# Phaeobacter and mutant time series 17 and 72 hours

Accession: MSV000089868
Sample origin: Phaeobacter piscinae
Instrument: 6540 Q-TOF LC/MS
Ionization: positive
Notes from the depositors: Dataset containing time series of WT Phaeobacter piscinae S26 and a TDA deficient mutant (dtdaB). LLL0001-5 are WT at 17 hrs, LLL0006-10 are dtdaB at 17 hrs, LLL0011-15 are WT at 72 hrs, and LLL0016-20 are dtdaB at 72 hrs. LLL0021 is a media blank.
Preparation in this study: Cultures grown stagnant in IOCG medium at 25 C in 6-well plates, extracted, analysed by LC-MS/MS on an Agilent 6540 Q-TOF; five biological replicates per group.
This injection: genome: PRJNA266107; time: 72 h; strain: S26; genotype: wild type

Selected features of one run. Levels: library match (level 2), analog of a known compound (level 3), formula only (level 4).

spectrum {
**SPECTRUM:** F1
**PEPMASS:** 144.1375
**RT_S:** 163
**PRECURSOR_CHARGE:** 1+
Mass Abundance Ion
43.0171 0.293 C2H3O+ loss of C6H15N
46.0290 0.119 CH4NO+ loss of C7H14
55.0540 0.281 C4H7+ loss of C4H11NO
56.0484 0.172 C3H6N+ loss of C5H12O
67.0541 0.870 C5H7+ loss of C3H11NO
69.0699 0.255 C5H9+ loss of C3H9NO
70.0646 0.126 C4H8N+ loss of C4H10O
71.0486 0.256 C4H7O+ loss of C4H11N
72.0807 0.104 C4H10N+ loss of C4H8O
83.0846 0.201 C6H11+ loss of C2H7NO
84.9592 0.802
97.9897 0.171
100.1111 0.141 C6H14N+ loss of C2H4O
102.0092 0.106
104.0087 0.460
109.1007 0.750 C8H13+ loss of H2O + NH3
126.1265 0.209 C8H16N+ loss of H2O
144.1389 1.000 C8H18NO+ (precursor)
}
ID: C8H18NO+; most likely C8H17NO as [M+H]+. No structure assigned.
Possible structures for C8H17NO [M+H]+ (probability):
0.15 Pseudoconhydrine, CCCC1CCC(O)CN1
0.05 8-aminooctan-2-one, CC(=O)CCCCCCN
0.80 none of these

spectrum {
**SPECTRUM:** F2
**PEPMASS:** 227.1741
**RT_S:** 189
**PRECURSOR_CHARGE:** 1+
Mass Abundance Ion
69.0699 0.113 C5H9+ loss of C7H14N2O2
86.0962 1.000 C5H12N+ loss of C7H11NO2
114.0923 0.118 C6H12NO+ loss of C6H11NO
154.1588 0.362 C10H20N+ loss of C2H3NO2
182.1539 0.055 C11H20NO+ loss of CH3NO
199.1804 0.054 C11H23N2O+ loss of CO
}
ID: C12H23N2O2+; most likely C12H22N2O2 as [M+H]+. No structure assigned. Likely class: Carboxylic acids and derivatives.
Possible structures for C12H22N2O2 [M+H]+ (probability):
0.51 Cyclo(L-leucyl-leucyl), CC(C)CC1NC(=O)C(CC(C)C)NC1=O
0.04 Cyclo-(Leu-Ile), CCC(C)C1N=C(O)C(CC(C)C)N=C1O
0.45 none of these

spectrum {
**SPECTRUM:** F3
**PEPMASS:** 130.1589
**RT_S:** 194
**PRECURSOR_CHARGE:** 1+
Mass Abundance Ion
41.0383 0.096 C3H5+ loss of C5H15N
43.0536 0.489 C3H7+ loss of C5H13N
57.0699 1.000 C4H9+ loss of C4H11N
71.0856 0.523 C5H11+ loss of C3H9N
130.1593 0.422 C8H20N+ (precursor)
}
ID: Composition C8H20N+; not identified further. Likely class: Organonitrogen compounds.

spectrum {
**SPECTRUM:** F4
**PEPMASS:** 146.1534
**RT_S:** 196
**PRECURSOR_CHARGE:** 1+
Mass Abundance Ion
41.0384 0.272 C3H5+ loss of C5H15NO
43.0537 1.000 C3H7+ loss of C5H13NO
57.0699 0.721 C4H9+ loss of C4H11NO
71.0858 0.097 C5H11+ loss of C3H9NO
}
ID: Composition C8H20NO+; not identified further. Likely class: Organonitrogen compounds.

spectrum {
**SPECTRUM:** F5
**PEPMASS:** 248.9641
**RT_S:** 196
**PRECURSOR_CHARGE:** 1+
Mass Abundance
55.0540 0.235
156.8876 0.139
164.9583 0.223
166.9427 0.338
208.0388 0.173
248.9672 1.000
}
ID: No annotation.

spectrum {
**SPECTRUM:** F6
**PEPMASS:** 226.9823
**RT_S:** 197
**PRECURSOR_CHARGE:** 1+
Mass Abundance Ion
53.0368 0.050
96.0011 0.041
108.0034 0.047
121.0095 0.046 C7H5S+ loss of C2H2O3S
122.0186 0.047
123.0284 0.074
136.0002 0.061
137.0058 0.295 C7H5OS+ loss of C2H2O2S
139.0215 0.063 C7H7OS+ loss of C2O2S
139.9750 0.265 C6H4S2+•
150.0119 0.182
152.9828 0.110 C7H5S2+ loss of C2H2O3
167.9693 1.000 C7H4OS2+•
180.9771 0.067 C8H5OS2+ loss of CH2O2
182.9918 0.053 C8H7OS2+ loss of CO2
226.9832 0.174 C9H7O3S2+ (precursor)
}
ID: C9H7O3S2+; most likely C9H6O3S2 as [M+H]+. No structure assigned.
Possible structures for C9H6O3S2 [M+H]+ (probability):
0.14 methyl 2-formylthieno[2,3-b]thiophene-5-carboxylate, COC(=O)c1cc2cc(C=O)sc2s1
0.04 2-acetylthieno[2,3-b]thiophene-5-carboxylic acid, CC(=O)c1cc2cc(C(=O)O)sc2s1
0.03 methyl 2-formylthieno[3,2-b]thiophene-5-carboxylate, COC(=O)c1cc2sc(C=O)cc2s1
0.03 methyl 2-oxo-1,3-benzodithiole-5-carboxylate, COC(=O)c1ccc2sc(=O)sc2c1
0.76 none of these

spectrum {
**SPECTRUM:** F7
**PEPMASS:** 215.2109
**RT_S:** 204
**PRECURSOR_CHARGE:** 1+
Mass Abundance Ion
41.0381 0.105 C3H5+ loss of C9H22N2O
42.0337 0.189 C2H4N+ loss of C10H23NO
43.0535 0.278 C3H7+ loss of C9H20N2O
44.0492 0.202 C2H6N+ loss of C10H21NO
45.0327 0.081 C2H5O+ loss of C10H22N2
57.0697 0.274 C4H9+ loss of C8H18N2O
58.0645 0.266 C3H8N+ loss of C9H19NO
69.0699 0.047 C5H9+ loss of C7H18N2O
71.0856 0.255 C5H11+ loss of C7H16N2O
72.0425 0.042
84.9588 0.072
86.0598 0.082 C4H8NO+ loss of C8H19N
130.1583 0.076 C8H20N+ loss of C4H7NO
156.1745 1.000 C10H22N+ loss of C2H5NO
}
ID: C12H27N2O+; most likely C12H26N2O as [M+H]+. No structure assigned.
Possible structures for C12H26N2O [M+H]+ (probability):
0.45 3-(octylamino)butanamide, CCCCCCCCNC(C)CC(N)=O
0.05 N-methyl-2-(octylamino)propanamide, CCCCCCCCNC(C)C(=O)NC
0.50 none of these

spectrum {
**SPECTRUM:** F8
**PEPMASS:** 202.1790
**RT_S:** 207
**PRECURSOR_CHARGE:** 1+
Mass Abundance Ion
44.0486 0.210 C2H6N+ loss of C9H18O2
57.0698 0.123 C4H9+ loss of C7H15NO2
71.0862 0.057 C5H11+ loss of C6H13NO2
90.0549 0.157 C3H8NO2+ loss of C8H16
126.1273 1.000 C8H16N+ loss of C3H8O2
142.1590 0.581 C9H20N+ loss of C2H4O2
144.1385 0.441 C8H18NO+ loss of C3H6O
202.1795 0.995 C11H24NO2+ (precursor)
}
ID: Composition C11H24NO2+; not identified further.

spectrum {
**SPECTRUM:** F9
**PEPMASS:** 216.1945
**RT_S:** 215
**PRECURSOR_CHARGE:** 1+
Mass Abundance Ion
41.0380 0.227 C3H5+ loss of C9H21NO2
43.0533 0.381 C3H7+ loss of C9H19NO2
44.0500 0.116 C2H6N+ loss of C10H20O2
57.0697 1.000 C4H9+ loss of C8H17NO2
58.0650 0.760 C3H8N+ loss of C9H18O2
60.0438 0.388 C2H6NO+ loss of C10H20O
71.0866 0.260 C5H11+ loss of C7H15NO2
72.0807 0.422 C4H10N+ loss of C8H16O2
114.0924 0.501
133.9285 0.099
143.0873 0.153
154.1619 0.183
156.1737 0.290 C10H22N+ loss of C2H4O2
156.9558 0.153
158.1532 0.420 C9H20NO+ loss of C3H6O
179.9889 0.170
198.1839 0.193 C12H24NO+ loss of H2O
216.1957 0.349 C12H26NO2+ (precursor)
}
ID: C12H26NO2+; most likely C12H25NO2 as [M+H]+. No structure assigned.

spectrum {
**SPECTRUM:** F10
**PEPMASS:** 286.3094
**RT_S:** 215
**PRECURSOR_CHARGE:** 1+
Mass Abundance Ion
43.0546 0.098 C3H7+
55.0538 0.092 C4H7+
57.0698 1.000 C4H9+
71.0853 0.238 C5H11+
85.1009 0.305 C6H13+
182.1898 0.079
198.9294 0.044
228.1958 0.163
286.3094 0.194 C18H40NO+ (precursor)
}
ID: Composition C18H40NO+; not identified further.

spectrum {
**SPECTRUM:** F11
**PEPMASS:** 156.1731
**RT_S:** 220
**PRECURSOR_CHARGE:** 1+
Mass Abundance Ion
43.0539 0.060 C3H7+ loss of C7H15N
44.0485 0.221 C2H6N+ loss of C8H16
54.0202 0.015
56.9652 0.044
57.0696 0.148 C4H9+ loss of C6H13N
58.0637 0.171
70.0644 0.051 C4H8N+ loss of C6H14
71.0872 0.009
95.0854 0.037
100.0244 0.040
114.9395 0.023
156.1742 1.000 C10H22N+ (precursor)
}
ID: Composition C10H22N+; not identified further. May be an in-source fragment.

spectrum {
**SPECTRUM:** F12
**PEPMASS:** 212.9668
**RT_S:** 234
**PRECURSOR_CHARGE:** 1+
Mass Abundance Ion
63.0222 0.072 C5H3+ loss of C3H2O3S2
68.9785 0.474 C3HS+ loss of C5H4O3S
75.0224 0.370
77.0012 0.092
82.9946 1.000 C4H3S+ loss of C4H2O3S
92.9786 0.131
94.9946 0.847 C5H3S+ loss of C3H2O3S
106.9940 0.068
110.9899 0.375 C5H3OS+ loss of C3H2O2S
122.9900 0.052
124.9516 0.075
138.9667 0.489
150.9664 0.842
166.9612 0.112
}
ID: Level 2: Tropodithietic Acid | C8H4O3S2 | [M+H]+ | O=C(O)c1c(=O)cccc2ssc12. (Hydrocarbon derivatives > Tropones)

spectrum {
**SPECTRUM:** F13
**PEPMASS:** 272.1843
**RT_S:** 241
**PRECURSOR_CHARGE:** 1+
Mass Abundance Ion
55.0543 0.064 C4H7+
56.0485 0.047 C3H6N+
57.0697 0.075 C4H9+ from *CCCC
69.0696 0.307 C5H9+
74.0241 0.078 C2H4NO2+ loss of C12H22O2
74.0601 0.342 C3H8NO+ loss of C11H18O3
83.0848 0.044 C6H11+ loss of C8H15NO4
84.0446 0.049 C4H6NO+ loss of C10H20O3
102.0543 1.000 C4H8NO2+ from *NC1CCOC1=O
107.0845 0.056 C8H11+ loss of C6H15NO4
135.1166 0.055 C10H15+ loss of C4H11NO4
}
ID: Level 2: 3-hydroxy-C10-homoserine lactone | C14H25NO4 | [M+H]+ | C1CC(NC(=O)CC(O)CCCCCCC)C(=O)O1. Belongs to Carboxylic acids and derivatives.

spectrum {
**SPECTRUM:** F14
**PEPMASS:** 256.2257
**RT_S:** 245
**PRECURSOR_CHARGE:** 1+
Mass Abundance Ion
55.0540 0.037 C4H7+
71.0863 0.010 C5H11+ loss of C10H19NO2
81.0699 0.011 C6H9+ loss of C9H21NO2
98.0595 0.072 C5H8NO+ loss of C10H22O
112.0753 0.240 C6H10NO+ loss of C9H20O
168.1747 0.026 C11H22N+ loss of C4H8O2
182.1906 0.106 C12H24N+ loss of C3H6O2
210.1857 0.247 C13H24NO+ loss of C2H6O
212.9426 0.014
256.2276 1.000 C15H30NO2+ (precursor)
}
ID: C15H30NO2+; most likely C15H29NO2 as [M+H]+. No structure assigned.
Possible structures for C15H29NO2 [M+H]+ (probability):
0.07 CCCCCCCCNC(=CC(=O)OCC)CC (in silico)
0.03 CCCCCCCCNC(C)=C(C)C(=O)OCC (in silico)
0.90 none of these

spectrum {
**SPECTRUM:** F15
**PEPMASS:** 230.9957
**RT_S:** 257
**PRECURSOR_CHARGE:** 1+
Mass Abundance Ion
68.0254 0.058
77.0387 0.103 C6H5+ loss of C3H6OS3
78.0469 0.074
79.0544 0.063 C6H7+ loss of C3H4OS3
90.0450 0.044
105.0328 0.476 C7H5O+ loss of C2H6S3
107.0488 0.068 C7H7O+ loss of C2H4S3
133.0100 0.058 C8H5S+ loss of CH6OS2
135.0268 0.051 C8H7S+ loss of CH4OS2
145.0327 0.047
151.0211 0.122 C8H7OS+ loss of CH4S2
168.9775 1.000 C7H5OS2+ loss of C2H6S
}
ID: C9H11OS3+; most likely C9H10OS3 as [M+H]+. No structure assigned.

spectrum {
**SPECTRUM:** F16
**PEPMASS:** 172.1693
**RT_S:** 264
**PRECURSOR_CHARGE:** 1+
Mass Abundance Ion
41.0382 0.108 C3H5+ loss of C7H17NO
43.0171 0.195 C2H3O+ loss of C8H19N
43.0535 0.681 C3H7+ loss of C7H15NO
57.0697 0.559 C4H9+ loss of C6H13NO
60.0444 1.000 C2H6NO+ loss of C8H16
71.0852 0.126 C5H11+ loss of C5H11NO
172.1696 0.149 C10H22NO+ (precursor)
}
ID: Composition C10H22NO+; not identified further.

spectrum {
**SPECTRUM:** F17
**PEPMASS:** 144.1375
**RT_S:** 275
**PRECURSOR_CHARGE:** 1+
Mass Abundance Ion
40.9701 0.041
43.0533 0.041 C3H7+ loss of C5H11NO
44.0481 0.043
46.0285 1.000 CH4NO+ loss of C7H14
55.0540 0.232 C4H7+ loss of C4H11NO
69.0698 0.424 C5H9+ loss of C3H9NO
70.0646 0.201 C4H8N+ loss of C4H10O
84.0803 0.105 C5H10N+ loss of C3H8O
84.9596 0.171
98.0949 0.042
104.0076 0.107
144.1375 0.243 C8H18NO+ (precursor)
}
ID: C8H18NO+; most likely C8H17NO as [M+H]+. No structure assigned.

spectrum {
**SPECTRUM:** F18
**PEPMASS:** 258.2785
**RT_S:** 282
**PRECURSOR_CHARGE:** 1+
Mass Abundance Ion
41.0386 0.007 C3H5+
43.0534 0.040 C3H7+
55.0539 0.006 C4H7+
57.0695 0.114 C4H9+
69.0698 0.018 C5H9+ loss of C11H27NO
71.0852 0.106 C5H11+ loss of C11H25NO
83.0846 0.008 C6H11+ loss of C10H25NO
85.1011 0.029 C6H13+ loss of C10H23NO
212.9583 0.006
240.1956 0.006
258.2799 1.000 C16H36NO+ (precursor)
}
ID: Composition C16H36NO+; not identified further.

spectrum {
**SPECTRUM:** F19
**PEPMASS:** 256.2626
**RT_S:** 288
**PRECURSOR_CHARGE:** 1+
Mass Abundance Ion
41.0382 0.089 C3H5+
43.0172 0.129 C2H3O+
43.0536 0.306 C3H7+
55.0536 0.050 C4H7+
57.0699 0.726 C4H9+ loss of C12H25NO
67.0540 0.259 C5H7+ loss of C11H27NO
69.0700 0.040 C5H9+ loss of C11H25NO
70.0648 0.074 C4H8N+ loss of C12H26O
71.0489 0.190 C4H7O+ loss of C12H27N
71.0848 0.202 C5H11+ loss of C11H23NO
109.1020 0.276 C8H13+ loss of C8H21NO
126.1291 0.047
128.1444 0.102
130.1595 0.324 C8H20N+ loss of C8H14O
140.1446 0.050
144.1371 0.499 C8H18NO+ loss of C8H16
238.2521 0.242 C16H32N+ loss of H2O
256.2637 1.000 C16H34NO+ (precursor)
}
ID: C16H34NO+; most likely C16H33NO as [M+H]+. No structure assigned.

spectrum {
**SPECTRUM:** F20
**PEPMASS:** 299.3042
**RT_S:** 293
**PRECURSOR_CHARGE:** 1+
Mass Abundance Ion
41.0388 0.057 C3H5+
42.0326 0.046
43.0536 0.431 C3H7+
55.0541 0.110 C4H7+
57.0699 0.895 C4H9+
69.0700 0.206 C5H9+
71.0855 0.361 C5H11+
81.0708 0.057 C6H9+
84.0804 0.087 C5H10N+
85.1007 0.254 C6H13+
95.0857 0.043 C7H11+
130.1595 1.000 C8H20N+ loss of C10H19NO
172.1703 0.045 C10H22NO+ loss of C8H17N
198.9386 0.079
240.2702 0.105
258.2796 0.617 C16H36NO+ loss of C2H3N
299.3062 0.543 C18H39N2O+ (precursor)
}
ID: Composition C18H39N2O+; not identified further.

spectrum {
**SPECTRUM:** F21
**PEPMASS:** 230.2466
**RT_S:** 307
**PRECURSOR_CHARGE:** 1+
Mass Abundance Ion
43.0534 0.080 C3H7+ loss of C11H25NO
55.0539 0.016 C4H7+ loss of C10H25NO
57.0696 0.210 C4H9+ loss of C10H23NO
71.0850 0.153 C5H11+ loss of C9H21NO
83.0849 0.012 C6H11+ loss of C8H21NO
85.1009 0.082 C6H13+ loss of C8H19NO
123.0285 0.009
145.9616 0.009
189.0856 0.009
230.2477 1.000 C14H32NO+ (precursor)
}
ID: Composition C14H32NO+; not identified further.

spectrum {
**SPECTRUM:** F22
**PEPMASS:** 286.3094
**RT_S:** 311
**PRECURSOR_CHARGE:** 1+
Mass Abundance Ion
43.0535 0.418 C3H7+
57.0697 1.000 C4H9+
71.0850 0.425 C5H11+
85.1005 0.216 C6H13+
286.3103 0.212 C18H40NO+ (precursor)
}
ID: Composition C18H40NO+; not identified further.

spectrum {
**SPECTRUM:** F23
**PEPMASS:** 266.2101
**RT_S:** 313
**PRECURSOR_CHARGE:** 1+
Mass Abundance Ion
43.0535 0.168 C3H7+
71.0858 0.042 C5H11+ loss of C11H17NO2
81.0681 0.051
108.0789 0.052
112.0749 0.056 C6H10NO+ loss of C10H18O
126.0912 0.615 C7H12NO+ loss of C9H16O
154.0853 0.234 C8H12NO2+ loss of C8H16
224.1987 0.183
224.9337 0.055
236.1640 0.062 C14H22NO2+ loss of C2H6
238.2157 1.000 C15H28NO+ loss of CO
266.2110 0.343 C16H28NO2+ (precursor)
}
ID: Composition C16H28NO2+; not identified further.

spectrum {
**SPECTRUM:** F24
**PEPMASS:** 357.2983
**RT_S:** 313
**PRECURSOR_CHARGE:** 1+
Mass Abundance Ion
57.0331 0.075
69.0700 0.131
79.0550 0.069 C6H7+
81.0684 0.138
97.1012 0.077 C7H13+
121.1001 0.103 C9H13+
123.1160 0.080 C9H15+
149.1319 0.084 C11H17+
151.1478 0.147 C11H19+
153.1258 0.175
163.1467 0.063
165.1651 0.091
185.1185 0.075
247.2421 0.568 C18H31+ loss of C3H10O4
265.2528 1.000 C18H33O+ loss of C3H8O3
283.2628 0.117 C18H35O2+ loss of C3H6O2
339.2887 0.552 C21H39O3+ loss of H2O
357.2996 0.805 C21H41O4+ (precursor)
}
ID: C21H40O4, [M+H]+: MG 18:1 or an isomer (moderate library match). The chain is known only by its carbons and double bonds. Compound class: monoacylglycerol.

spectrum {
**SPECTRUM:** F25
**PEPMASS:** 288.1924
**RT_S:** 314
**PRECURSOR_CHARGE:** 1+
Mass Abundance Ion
41.0387 0.022 C3H5+
43.0535 0.128 C3H7+
57.0699 0.131 C4H9+
71.0861 0.066 C5H11+
72.0893 0.047
85.1003 0.075 C6H13+
97.1013 0.022 C7H13+ loss of C9H14NNaO2
98.9749 0.024
122.0299 0.047
137.0218 0.024
161.0522 0.046
165.9442 0.023
230.1105 0.049
273.1698 0.439 C15H24NNaO2+•
288.1934 1.000 C16H27NNaO2+ (precursor)
}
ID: Composition C16H27NNaO2+; not identified further. Another ion of the same compound would help confirm this.

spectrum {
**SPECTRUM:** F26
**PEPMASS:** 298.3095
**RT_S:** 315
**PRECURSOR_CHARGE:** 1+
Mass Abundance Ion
41.0386 0.317 C3H5+
43.0173 0.161 C2H3O+
43.0536 1.000 C3H7+
44.0492 0.472 C2H6N+
55.0540 0.336 C4H7+
57.0698 0.860 C4H9+
69.0699 0.737 C5H9+
71.0849 0.229 C5H11+
128.1422 0.136 C8H18N+ loss of C11H22O
142.1588 0.067 C9H20N+ loss of C10H20O
240.2684 0.199 C16H34N+ loss of C3H6O
}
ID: C19H40NO+; most likely C19H39NO as [M+H]+. No structure assigned.

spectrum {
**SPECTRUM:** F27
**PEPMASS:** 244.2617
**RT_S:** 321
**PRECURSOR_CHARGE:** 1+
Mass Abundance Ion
41.0387 0.023 C3H5+
43.0534 0.031 C3H7+
44.0479 0.042
57.0699 0.262 C4H9+ loss of C11H25NO
69.0699 0.023 C5H9+ loss of C10H25NO
71.0858 0.174 C5H11+ loss of C10H23NO
82.0138 0.017
85.1004 0.043 C6H13+ loss of C9H21NO
131.0482 0.043
133.0621 0.032
143.9944 0.024
157.0295 0.015
209.9841 0.015
216.1982 0.036
244.2636 1.000 C15H34NO+ (precursor)
}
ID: Composition C15H34NO+; not identified further.

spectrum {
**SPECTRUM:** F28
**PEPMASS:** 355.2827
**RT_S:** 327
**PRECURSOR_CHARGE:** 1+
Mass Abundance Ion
43.0533 0.298 C3H7+
57.0696 0.761 C4H9+
67.0542 0.303 C5H7+
69.0702 0.699 C5H9+
71.0841 0.609
81.0692 0.448 C6H9+
83.0846 0.756 C6H11+
85.1003 1.000 C6H13+
95.0854 0.792 C7H11+
97.1011 0.593 C7H13+
99.0813 0.439 C6H11O+
101.0955 0.264 C6H13O+
111.1158 0.609 C8H15+
113.0952 0.876 C7H13O+
125.1304 0.376
194.9809 0.256
245.2255 0.251 C18H29+ loss of C3H10O4
281.2479 0.317 C18H33O2+ loss of C3H6O2
}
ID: Composition C21H39O4+; not identified further.

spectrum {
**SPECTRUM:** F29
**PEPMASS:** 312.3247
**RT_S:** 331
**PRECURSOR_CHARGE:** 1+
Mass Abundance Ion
240.2687 0.935 C16H34N+ loss of C4H8O
254.2842 0.122 C17H36N+ loss of C3H6O
312.3259 1.000 C20H42NO+ (precursor)
}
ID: Composition C20H42NO+; not identified further.
